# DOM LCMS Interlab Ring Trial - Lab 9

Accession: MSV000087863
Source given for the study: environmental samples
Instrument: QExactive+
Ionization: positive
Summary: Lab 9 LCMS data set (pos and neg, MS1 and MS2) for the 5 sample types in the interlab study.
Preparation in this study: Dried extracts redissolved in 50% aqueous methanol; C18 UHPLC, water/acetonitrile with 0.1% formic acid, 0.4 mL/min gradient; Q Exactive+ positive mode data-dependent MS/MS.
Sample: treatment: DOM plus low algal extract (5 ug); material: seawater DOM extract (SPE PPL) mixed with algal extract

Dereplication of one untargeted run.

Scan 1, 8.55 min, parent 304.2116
Masse 241.143 Int. 100 C13H21O4+; Masse 255.159 Int. 52 C14H23O4+; Masse 223.133 Int. 35 C13H19O3+;
Masse 195.138 Int. 21 C12H19O2+; Masse 205.122 Int. 21 C13H17O2+; Masse 153.127 Int. 19 C10H17O+;
Masse 91.055 Int. 19 C7H7+; Masse 177.127 Int. 18 C12H17O+; Masse 95.086 Int. 12 C7H11+;
Masse 109.101 Int. 12 C8H13+
Interpretation: Likely formula C15H26O5 ([M+NH4]+, ion C15H30NO5+).

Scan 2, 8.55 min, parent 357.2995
Masse 121.101 Int. 100 C9H13+; Masse 95.086 Int. 98 C7H11+; Masse 265.252 Int. 93 C18H33O+;
Masse 247.242 Int. 92 C18H31+; Masse 81.070 Int. 82 C6H9+; Masse 135.117 Int. 81 C10H15+;
Masse 83.086 Int. 69 C6H11+; Masse 69.071 Int. 67 C5H9+; Masse 107.086 Int. 65 C8H11+;
Masse 339.289 Int. 65 C21H39O3+
Interpretation: [M+H]+ of MG 18:1, C21H40O4.

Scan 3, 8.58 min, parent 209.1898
Masse 209.190 Int. 100 C14H25O+ precursor; Masse 135.117 Int. 41 C10H15+; Masse 153.127 Int. 32 C10H17O+;
Masse 95.086 Int. 28 C7H11+; Masse 107.086 Int. 27 C8H11+; Masse 121.101 Int. 25 C9H13+;
Masse 149.132 Int. 25 C11H17+; Masse 149.096 Int. 22; Masse 125.096 Int. 21 C8H13O+;
Masse 83.086 Int. 19 C6H11+
Interpretation: Composition C14H25O+; not identified further.

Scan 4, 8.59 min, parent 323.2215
Masse 273.185 Int. 100 C18H25O2+; Masse 323.220 Int. 93 C19H31O4+ precursor; Masse 291.195 Int. 92;
Masse 305.211 Int. 92; Masse 95.086 Int. 73 C7H11+; Masse 57.071 Int. 72 C4H9+;
Masse 263.164 Int. 64 C16H23O3+; Masse 231.174 Int. 60 C16H23O+; Masse 119.086 Int. 58 C9H11+;
Masse 133.101 Int. 57 C10H13+
Interpretation: Composition C19H31O4+; not identified further.

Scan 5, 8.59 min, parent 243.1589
Masse 243.159 Int. 100 C13H23O4+ precursor; Masse 161.132 Int. 49 C12H17+; Masse 179.143 Int. 33 C12H19O+;
Masse 189.127 Int. 18 C13H17O+; Masse 95.086 Int. 16 C7H11+; Masse 171.117 Int. 11 C13H15+;
Masse 81.070 Int. 11 C6H9+; Masse 207.138 Int. 11 C13H19O2+; Masse 137.132 Int. 10 C10H17+;
Masse 133.101 Int. 10 C10H13+
Interpretation: Composition C13H23O4+; not identified further. Class: Fatty Acyls.

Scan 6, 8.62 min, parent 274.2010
Masse 243.159 Int. 100 C13H23O4+; Masse 207.138 Int. 33 C13H19O2+; Masse 239.164 Int. 24 C14H23O3+;
Masse 161.132 Int. 23 C12H17+; Masse 179.143 Int. 21 C12H19O+; Masse 257.174 Int. 13 C14H25O4+;
Masse 189.127 Int. 10 C13H17O+; Masse 225.148 Int. 8 C13H21O3+; Masse 95.086 Int. 6 C7H11+;
Masse 147.117 Int. 4 C11H15+
Interpretation: Composition C14H28NO4+; not identified further.

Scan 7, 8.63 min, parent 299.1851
Masse 249.148 Int. 100 C15H21O3+; Masse 281.174 Int. 42 C16H25O4+; Masse 207.138 Int. 23 C13H19O2+;
Masse 57.071 Int. 17 C4H9+; Masse 165.091 Int. 7 C10H13O2+
Interpretation: Likely formula C16H26O5 ([M+H]+, ion C16H27O5+).

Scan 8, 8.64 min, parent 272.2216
Masse 240.195 Int. 100 C14H26NO2+; Masse 194.190 Int. 16 C13H24N+; Masse 177.164 Int. 14 C13H21+;
Masse 95.086 Int. 11 C7H11+; Masse 121.101 Int. 9 C9H13+; Masse 195.174 Int. 8 C13H23O+;
Masse 81.070 Int. 6 C6H9+; Masse 97.102 Int. 5 C7H13+; Masse 187.148 Int. 5 C14H19+;
Masse 57.071 Int. 5 C4H9+
Interpretation: Likely formula C15H29NO3 ([M+H]+, ion C15H30NO3+).
